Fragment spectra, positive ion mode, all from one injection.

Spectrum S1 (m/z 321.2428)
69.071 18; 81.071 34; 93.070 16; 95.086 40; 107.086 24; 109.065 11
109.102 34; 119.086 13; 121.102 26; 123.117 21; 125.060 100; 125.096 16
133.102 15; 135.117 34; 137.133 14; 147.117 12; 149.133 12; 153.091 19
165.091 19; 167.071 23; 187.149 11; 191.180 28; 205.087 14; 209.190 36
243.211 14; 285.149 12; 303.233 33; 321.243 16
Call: Composition C20H33O3+; not identified further. Elutes at 14.2 min.
Peak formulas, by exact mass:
- 321.243: C20H33O3+ precursor
- 303.233: C20H31O2+
- 243.211: C18H27+
- 209.190: C14H25O+
- 191.180: C14H23+
- 187.149: C14H19+
- 167.071: C9H11O3+
- 165.091: C10H13O2+
- 153.091: C9H13O2+
- 149.133: C11H17+
- 147.117: C11H15+
- 137.133: C10H17+
- 135.117: C10H15+
- 133.102: C10H13+
- 125.096: C8H13O+
- 125.060: C7H9O2+
- 123.117: C9H15+
- 121.102: C9H13+
- 119.086: C9H11+
- 109.102: C8H13+
- 109.065: C7H9O+
- 107.086: C8H11+
- 95.086: C7H11+
- 93.070: C7H9+
- 81.071: C6H9+
- 69.071: C5H9+

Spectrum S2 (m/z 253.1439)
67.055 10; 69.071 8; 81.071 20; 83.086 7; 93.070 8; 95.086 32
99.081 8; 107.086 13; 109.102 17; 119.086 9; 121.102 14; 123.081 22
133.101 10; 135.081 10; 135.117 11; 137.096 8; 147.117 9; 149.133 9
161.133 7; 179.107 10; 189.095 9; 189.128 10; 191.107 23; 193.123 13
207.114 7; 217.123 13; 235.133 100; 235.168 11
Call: Composition C14H21O4+; not identified further. Elutes at 14.2 min.
Peak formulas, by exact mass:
- 235.133: C14H19O3+
- 217.123: C14H17O2+
- 193.123: C12H17O2+
- 191.107: C12H15O2+
- 189.128: C13H17O+
- 179.107: C11H15O2+
- 161.133: C12H17+
- 149.133: C11H17+
- 147.117: C11H15+
- 137.096: C9H13O+
- 135.117: C10H15+
- 135.081: C9H11O+
- 133.101: C10H13+
- 123.081: C8H11O+
- 121.102: C9H13+
- 119.086: C9H11+
- 109.102: C8H13+
- 107.086: C8H11+
- 99.081: C6H11O+
- 95.086: C7H11+
- 93.070: C7H9+
- 83.086: C6H11+
- 81.071: C6H9+
- 69.071: C5H9+
- 67.055: C5H7+
Structure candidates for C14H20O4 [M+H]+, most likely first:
- Cc1c(CCC=O)oc(CCCCC(=O)O)c1C (in silico), p=0.07
- none of these, p=0.93

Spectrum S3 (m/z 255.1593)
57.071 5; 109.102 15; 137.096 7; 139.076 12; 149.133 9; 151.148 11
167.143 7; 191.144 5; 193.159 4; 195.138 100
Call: Composition C14H23O4+; not identified further. Elutes at 14.2 min.
Peak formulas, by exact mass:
- 195.138: C12H19O2+
- 193.159: C13H21O+
- 191.144: C13H19O+
- 167.143: C11H19O+
- 151.148: C11H19+
- 149.133: C11H17+
- 139.076: C8H11O2+
- 137.096: C9H13O+
- 109.102: C8H13+
- 57.071: C4H9+

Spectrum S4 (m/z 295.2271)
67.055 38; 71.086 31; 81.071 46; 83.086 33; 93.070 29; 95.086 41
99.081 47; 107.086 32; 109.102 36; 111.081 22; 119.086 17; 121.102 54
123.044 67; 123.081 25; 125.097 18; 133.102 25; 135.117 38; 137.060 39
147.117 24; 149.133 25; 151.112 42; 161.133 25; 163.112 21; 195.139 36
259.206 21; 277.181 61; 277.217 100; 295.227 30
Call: Composition C18H31O3+; not identified further. Elutes at 14.2 min.
Peak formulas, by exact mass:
- 295.227: C18H31O3+ precursor
- 277.217: C18H29O2+
- 259.206: C18H27O+
- 195.139: C12H19O2+
- 163.112: C11H15O+
- 161.133: C12H17+
- 151.112: C10H15O+
- 149.133: C11H17+
- 147.117: C11H15+
- 137.060: C8H9O2+
- 135.117: C10H15+
- 133.102: C10H13+
- 125.097: C8H13O+
- 123.081: C8H11O+
- 123.044: C7H7O2+
- 121.102: C9H13+
- 119.086: C9H11+
- 111.081: C7H11O+
- 109.102: C8H13+
- 107.086: C8H11+
- 99.081: C6H11O+
- 95.086: C7H11+
- 93.070: C7H9+
- 83.086: C6H11+
- 81.071: C6H9+
- 71.086: C5H11+
- 67.055: C5H7+

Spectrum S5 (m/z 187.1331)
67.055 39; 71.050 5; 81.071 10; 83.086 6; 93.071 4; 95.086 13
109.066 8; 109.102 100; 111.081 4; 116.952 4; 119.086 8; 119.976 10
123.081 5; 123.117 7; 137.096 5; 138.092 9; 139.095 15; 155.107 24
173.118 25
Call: Composition C10H19O3+; not identified further. Elutes at 14.2 min.
Peak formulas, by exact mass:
- 173.118: C9H17O3+
- 155.107: C9H15O2+
- 137.096: C9H13O+
- 123.117: C9H15+
- 123.081: C8H11O+
- 119.086: C9H11+
- 111.081: C7H11O+
- 109.102: C8H13+
- 109.066: C7H9O+
- 95.086: C7H11+
- 93.071: C7H9+
- 83.086: C6H11+
- 81.071: C6H9+
- 71.050: C4H7O+
- 67.055: C5H7+

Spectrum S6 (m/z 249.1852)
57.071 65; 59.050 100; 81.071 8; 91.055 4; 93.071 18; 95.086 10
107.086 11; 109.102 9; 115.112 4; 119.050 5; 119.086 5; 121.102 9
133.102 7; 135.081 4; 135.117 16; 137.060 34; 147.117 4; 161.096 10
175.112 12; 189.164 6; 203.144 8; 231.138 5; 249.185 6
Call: Composition C16H25O2+; not identified further. Elutes at 14.2 min.
Peak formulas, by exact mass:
- 249.185: C16H25O2+ precursor
- 203.144: C14H19O+
- 189.164: C14H21+
- 175.112: C12H15O+
- 161.096: C11H13O+
- 147.117: C11H15+
- 137.060: C8H9O2+
- 135.117: C10H15+
- 135.081: C9H11O+
- 133.102: C10H13+
- 121.102: C9H13+
- 119.086: C9H11+
- 119.050: C8H7O+
- 115.112: C7H15O+
- 109.102: C8H13+
- 107.086: C8H11+
- 95.086: C7H11+
- 93.071: C7H9+
- 91.055: C7H7+
- 81.071: C6H9+
- 59.050: C3H7O+
- 57.071: C4H9+

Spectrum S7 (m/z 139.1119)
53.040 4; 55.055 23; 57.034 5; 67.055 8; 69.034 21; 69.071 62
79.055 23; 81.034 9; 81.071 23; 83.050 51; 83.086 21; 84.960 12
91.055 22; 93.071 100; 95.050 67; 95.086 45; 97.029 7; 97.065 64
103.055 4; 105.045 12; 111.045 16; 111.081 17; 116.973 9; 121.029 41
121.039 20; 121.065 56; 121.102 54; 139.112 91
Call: Composition C9H15O+; not identified further. Elutes at 14.2 min.
Peak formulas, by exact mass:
- 139.112: C9H15O+ precursor
- 121.102: C9H13+
- 111.081: C7H11O+
- 97.065: C6H9O+
- 95.086: C7H11+
- 95.050: C6H7O+
- 93.071: C7H9+
- 91.055: C7H7+
- 83.086: C6H11+
- 83.050: C5H7O+
- 81.071: C6H9+
- 81.034: C5H5O+
- 79.055: C6H7+
- 69.071: C5H9+
- 69.034: C4H5O+
- 67.055: C5H7+
- 57.034: C3H5O+
- 55.055: C4H7+
- 53.040: C4H5+

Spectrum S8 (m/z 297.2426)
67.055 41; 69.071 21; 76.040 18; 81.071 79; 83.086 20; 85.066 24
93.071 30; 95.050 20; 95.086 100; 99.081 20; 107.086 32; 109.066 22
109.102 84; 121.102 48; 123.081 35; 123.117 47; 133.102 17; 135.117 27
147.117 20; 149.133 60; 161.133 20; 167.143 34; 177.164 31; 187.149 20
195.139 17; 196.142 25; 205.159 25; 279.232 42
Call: Composition C18H33O3+; not identified further. Elutes at 14.2 min.
Peak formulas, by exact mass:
- 279.232: C18H31O2+
- 195.139: C12H19O2+
- 177.164: C13H21+
- 167.143: C11H19O+
- 161.133: C12H17+
- 149.133: C11H17+
- 147.117: C11H15+
- 135.117: C10H15+
- 133.102: C10H13+
- 123.117: C9H15+
- 123.081: C8H11O+
- 121.102: C9H13+
- 109.102: C8H13+
- 109.066: C7H9O+
- 107.086: C8H11+
- 99.081: C6H11O+
- 95.086: C7H11+
- 95.050: C6H7O+
- 93.071: C7H9+
- 85.066: C5H9O+
- 83.086: C6H11+
- 81.071: C6H9+
- 69.071: C5H9+
- 67.055: C5H7+

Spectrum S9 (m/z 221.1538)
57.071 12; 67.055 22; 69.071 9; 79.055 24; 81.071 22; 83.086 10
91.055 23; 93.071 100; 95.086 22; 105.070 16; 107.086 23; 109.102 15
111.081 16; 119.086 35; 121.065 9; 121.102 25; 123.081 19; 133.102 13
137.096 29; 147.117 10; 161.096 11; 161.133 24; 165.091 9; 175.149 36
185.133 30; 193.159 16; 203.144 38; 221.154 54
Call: Composition C14H21O2+; not identified further. Elutes at 14.2 min.
Peak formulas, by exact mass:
- 221.154: C14H21O2+ precursor
- 203.144: C14H19O+
- 193.159: C13H21O+
- 185.133: C14H17+
- 175.149: C13H19+
- 165.091: C10H13O2+
- 161.133: C12H17+
- 161.096: C11H13O+
- 147.117: C11H15+
- 137.096: C9H13O+
- 133.102: C10H13+
- 123.081: C8H11O+
- 121.102: C9H13+
- 121.065: C8H9O+
- 119.086: C9H11+
- 111.081: C7H11O+
- 109.102: C8H13+
- 107.086: C8H11+
- 105.070: C8H9+
- 95.086: C7H11+
- 93.071: C7H9+
- 91.055: C7H7+
- 83.086: C6H11+
- 81.071: C6H9+
- 79.055: C6H7+
- 69.071: C5H9+
- 67.055: C5H7+
- 57.071: C4H9+

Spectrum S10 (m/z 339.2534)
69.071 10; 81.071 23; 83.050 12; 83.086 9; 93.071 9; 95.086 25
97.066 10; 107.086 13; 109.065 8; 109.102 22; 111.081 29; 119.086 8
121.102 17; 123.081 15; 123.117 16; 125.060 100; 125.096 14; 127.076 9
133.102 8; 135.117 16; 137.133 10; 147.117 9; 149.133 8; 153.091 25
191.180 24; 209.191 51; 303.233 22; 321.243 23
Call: Composition C20H35O4+; not identified further. Elutes at 14.2 min.
Peak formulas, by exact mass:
- 321.243: C20H33O3+
- 303.233: C20H31O2+
- 209.191: C14H25O+
- 191.180: C14H23+
- 153.091: C9H13O2+
- 149.133: C11H17+
- 147.117: C11H15+
- 137.133: C10H17+
- 135.117: C10H15+
- 133.102: C10H13+
- 127.076: C7H11O2+
- 125.096: C8H13O+
- 125.060: C7H9O2+
- 123.117: C9H15+
- 123.081: C8H11O+
- 121.102: C9H13+
- 119.086: C9H11+
- 111.081: C7H11O+
- 109.102: C8H13+
- 109.065: C7H9O+
- 107.086: C8H11+
- 97.066: C6H9O+
- 95.086: C7H11+
- 93.071: C7H9+
- 83.086: C6H11+
- 83.050: C5H7O+
- 81.071: C6H9+
- 69.071: C5H9+

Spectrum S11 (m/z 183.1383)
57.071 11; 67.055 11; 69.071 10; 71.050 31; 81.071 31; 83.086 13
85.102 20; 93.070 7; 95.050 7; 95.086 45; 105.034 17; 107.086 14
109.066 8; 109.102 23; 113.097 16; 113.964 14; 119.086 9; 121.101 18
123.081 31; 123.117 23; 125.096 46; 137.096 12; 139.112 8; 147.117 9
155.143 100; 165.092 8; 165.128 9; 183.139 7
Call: Composition C11H19O2+; not identified further. Elutes at 14.3 min.
Peak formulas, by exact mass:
- 183.139: C11H19O2+ precursor
- 165.128: C11H17O+
- 155.143: C10H19O+
- 147.117: C11H15+
- 139.112: C9H15O+
- 137.096: C9H13O+
- 125.096: C8H13O+
- 123.117: C9H15+
- 123.081: C8H11O+
- 121.101: C9H13+
- 119.086: C9H11+
- 113.097: C7H13O+
- 109.102: C8H13+
- 109.066: C7H9O+
- 107.086: C8H11+
- 95.086: C7H11+
- 95.050: C6H7O+
- 93.070: C7H9+
- 85.102: C6H13+
- 83.086: C6H11+
- 81.071: C6H9+
- 71.050: C4H7O+
- 69.071: C5H9+
- 67.055: C5H7+
- 57.071: C4H9+

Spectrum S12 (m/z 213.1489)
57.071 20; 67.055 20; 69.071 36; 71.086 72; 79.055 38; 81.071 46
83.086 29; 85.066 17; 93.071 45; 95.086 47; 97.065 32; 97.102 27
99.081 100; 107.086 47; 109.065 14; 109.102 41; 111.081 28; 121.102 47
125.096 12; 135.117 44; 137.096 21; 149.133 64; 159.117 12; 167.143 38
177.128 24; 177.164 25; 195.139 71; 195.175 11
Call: Composition C12H21O3+; not identified further. Elutes at 14.3 min.
Peak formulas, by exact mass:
- 195.139: C12H19O2+
- 177.128: C12H17O+
- 167.143: C11H19O+
- 159.117: C12H15+
- 149.133: C11H17+
- 137.096: C9H13O+
- 135.117: C10H15+
- 125.096: C8H13O+
- 121.102: C9H13+
- 111.081: C7H11O+
- 109.102: C8H13+
- 109.065: C7H9O+
- 107.086: C8H11+
- 99.081: C6H11O+
- 97.102: C7H13+
- 97.065: C6H9O+
- 95.086: C7H11+
- 93.071: C7H9+
- 85.066: C5H9O+
- 83.086: C6H11+
- 81.071: C6H9+
- 79.055: C6H7+
- 71.086: C5H11+
- 69.071: C5H9+
- 67.055: C5H7+
- 57.071: C4H9+

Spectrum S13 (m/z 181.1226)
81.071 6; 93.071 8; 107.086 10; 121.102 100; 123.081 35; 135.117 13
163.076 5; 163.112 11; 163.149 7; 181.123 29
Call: Composition C11H17O2+; not identified further. Elutes at 14.3 min.
Peak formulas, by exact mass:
- 181.123: C11H17O2+ precursor
- 163.112: C11H15O+
- 135.117: C10H15+
- 123.081: C8H11O+
- 121.102: C9H13+
- 107.086: C8H11+
- 93.071: C7H9+
- 81.071: C6H9+

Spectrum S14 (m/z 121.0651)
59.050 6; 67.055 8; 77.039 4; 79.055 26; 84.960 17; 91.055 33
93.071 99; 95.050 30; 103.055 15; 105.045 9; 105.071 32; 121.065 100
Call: Composition C8H9O+; not identified further. Elutes at 14.3 min.
Peak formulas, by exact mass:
- 121.065: C8H9O+ precursor
- 103.055: C8H7+
- 95.050: C6H7O+
- 93.071: C7H9+
- 91.055: C7H7+
- 79.055: C6H7+
- 77.039: C6H5+
- 67.055: C5H7+

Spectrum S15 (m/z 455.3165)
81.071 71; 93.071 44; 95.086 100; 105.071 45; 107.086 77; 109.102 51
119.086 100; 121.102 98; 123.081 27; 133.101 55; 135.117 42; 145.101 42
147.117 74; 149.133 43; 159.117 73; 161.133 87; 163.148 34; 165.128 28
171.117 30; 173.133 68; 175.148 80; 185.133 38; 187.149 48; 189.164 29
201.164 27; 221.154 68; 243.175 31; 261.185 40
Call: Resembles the [M+H-H2O]+ spectrum of enoxolone (CC1(C(=O)O)CCC2(C)CCC3(C)C(=CC(=O)C4C5(C)CCC(O)C(C)(C)C5CCC43C)C2C1, m/z 453.3363); the precursor differs by +O -CH2. Ion formula C29H43O4+. Treat the relationship as a lead only. Elutes at 14.3 min.
Peak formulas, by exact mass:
- 201.164: C15H21+
- 189.164: C14H21+
- 187.149: C14H19+
- 185.133: C14H17+
- 175.148: C13H19+
- 173.133: C13H17+
- 171.117: C13H15+
- 165.128: C11H17O+
- 163.148: C12H19+
- 161.133: C12H17+
- 159.117: C12H15+
- 149.133: C11H17+
- 147.117: C11H15+
- 145.101: C11H13+
- 135.117: C10H15+
- 133.101: C10H13+
- 123.081: C8H11O+
- 121.102: C9H13+
- 119.086: C9H11+
- 109.102: C8H13+
- 107.086: C8H11+
- 105.071: C8H9+
- 95.086: C7H11+
- 93.071: C7H9+
- 81.071: C6H9+

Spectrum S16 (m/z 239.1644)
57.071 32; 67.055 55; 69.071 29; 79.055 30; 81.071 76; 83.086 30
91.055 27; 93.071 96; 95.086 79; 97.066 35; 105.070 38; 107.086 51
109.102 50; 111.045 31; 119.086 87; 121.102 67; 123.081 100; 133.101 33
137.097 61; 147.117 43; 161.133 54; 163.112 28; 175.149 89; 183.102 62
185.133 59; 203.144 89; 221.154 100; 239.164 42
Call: Composition C14H23O3+; not identified further. Elutes at 14.3 min.
Peak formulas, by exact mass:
- 239.164: C14H23O3+ precursor
- 221.154: C14H21O2+
- 203.144: C14H19O+
- 185.133: C14H17+
- 183.102: C10H15O3+
- 175.149: C13H19+
- 163.112: C11H15O+
- 161.133: C12H17+
- 147.117: C11H15+
- 137.097: C9H13O+
- 133.101: C10H13+
- 123.081: C8H11O+
- 121.102: C9H13+
- 119.086: C9H11+
- 111.045: C6H7O2+
- 109.102: C8H13+
- 107.086: C8H11+
- 105.070: C8H9+
- 97.066: C6H9O+
- 95.086: C7H11+
- 93.071: C7H9+
- 91.055: C7H7+
- 83.086: C6H11+
- 81.071: C6H9+
- 79.055: C6H7+
- 69.071: C5H9+
- 67.055: C5H7+
- 57.071: C4H9+

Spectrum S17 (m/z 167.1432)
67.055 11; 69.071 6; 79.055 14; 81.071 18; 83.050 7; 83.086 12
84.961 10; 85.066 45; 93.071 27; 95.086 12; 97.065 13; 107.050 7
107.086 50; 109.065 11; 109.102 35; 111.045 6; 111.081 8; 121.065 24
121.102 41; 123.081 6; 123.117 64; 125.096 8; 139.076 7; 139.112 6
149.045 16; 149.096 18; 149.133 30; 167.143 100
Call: Composition C11H19O+; not identified further. Possibly an in-source product of S12. Elutes at 14.3 min.
Peak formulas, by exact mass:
- 167.143: C11H19O+ precursor
- 149.133: C11H17+
- 139.112: C9H15O+
- 125.096: C8H13O+
- 123.117: C9H15+
- 123.081: C8H11O+
- 121.102: C9H13+
- 111.081: C7H11O+
- 109.102: C8H13+
- 109.065: C7H9O+
- 107.086: C8H11+
- 97.065: C6H9O+
- 95.086: C7H11+
- 93.071: C7H9+
- 85.066: C5H9O+
- 83.086: C6H11+
- 83.050: C5H7O+
- 81.071: C6H9+
- 79.055: C6H7+
- 69.071: C5H9+
- 67.055: C5H7+

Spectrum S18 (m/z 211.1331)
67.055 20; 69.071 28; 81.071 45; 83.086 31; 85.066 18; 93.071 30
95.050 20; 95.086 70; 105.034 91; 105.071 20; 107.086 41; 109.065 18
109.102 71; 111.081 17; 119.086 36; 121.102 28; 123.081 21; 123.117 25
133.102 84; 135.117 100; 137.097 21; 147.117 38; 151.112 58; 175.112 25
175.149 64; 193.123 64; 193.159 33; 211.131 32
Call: Composition C12H19O3+; not identified further. Elutes at 14.3 min.
Peak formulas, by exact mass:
- 193.123: C12H17O2+
- 175.112: C12H15O+
- 151.112: C10H15O+
- 147.117: C11H15+
- 137.097: C9H13O+
- 135.117: C10H15+
- 133.102: C10H13+
- 123.117: C9H15+
- 123.081: C8H11O+
- 121.102: C9H13+
- 119.086: C9H11+
- 111.081: C7H11O+
- 109.102: C8H13+
- 109.065: C7H9O+
- 107.086: C8H11+
- 105.071: C8H9+
- 105.034: C7H5O+
- 95.086: C7H11+
- 95.050: C6H7O+
- 93.071: C7H9+
- 85.066: C5H9O+
- 83.086: C6H11+
- 81.071: C6H9+
- 69.071: C5H9+
- 67.055: C5H7+

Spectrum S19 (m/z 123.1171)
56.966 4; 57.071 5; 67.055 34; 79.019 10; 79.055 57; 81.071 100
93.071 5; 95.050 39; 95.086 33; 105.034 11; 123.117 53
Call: Composition C9H15+; not identified further. Elutes at 14.3 min.
Peak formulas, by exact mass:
- 123.117: C9H15+ precursor
- 95.086: C7H11+
- 93.071: C7H9+
- 81.071: C6H9+
- 79.055: C6H7+
- 67.055: C5H7+
- 57.071: C4H9+

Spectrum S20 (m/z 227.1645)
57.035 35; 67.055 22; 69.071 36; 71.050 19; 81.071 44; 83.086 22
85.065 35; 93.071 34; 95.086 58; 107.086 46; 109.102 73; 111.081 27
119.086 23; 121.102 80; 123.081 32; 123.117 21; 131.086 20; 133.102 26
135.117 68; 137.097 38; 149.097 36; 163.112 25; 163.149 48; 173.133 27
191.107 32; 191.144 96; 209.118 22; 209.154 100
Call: Composition C13H23O3+; not identified further. Elutes at 14.3 min.
Peak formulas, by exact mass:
- 209.154: C13H21O2+
- 191.144: C13H19O+
- 173.133: C13H17+
- 163.149: C12H19+
- 163.112: C11H15O+
- 149.097: C10H13O+
- 137.097: C9H13O+
- 135.117: C10H15+
- 133.102: C10H13+
- 131.086: C10H11+
- 123.117: C9H15+
- 123.081: C8H11O+
- 121.102: C9H13+
- 119.086: C9H11+
- 111.081: C7H11O+
- 109.102: C8H13+
- 107.086: C8H11+
- 95.086: C7H11+
- 93.071: C7H9+
- 85.065: C5H9O+
- 83.086: C6H11+
- 81.071: C6H9+
- 71.050: C4H7O+
- 69.071: C5H9+
- 67.055: C5H7+
- 57.035: C3H5O+

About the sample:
Source: Mus musculus
MS platform: Q-Exactive
Study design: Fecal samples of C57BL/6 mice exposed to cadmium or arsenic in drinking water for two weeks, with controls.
Sample: material: feces; strain: C57BL/6; medium: drinking water; method: nanoLC Q-Exactive positive DDA; time: 2 weeks exposure
Data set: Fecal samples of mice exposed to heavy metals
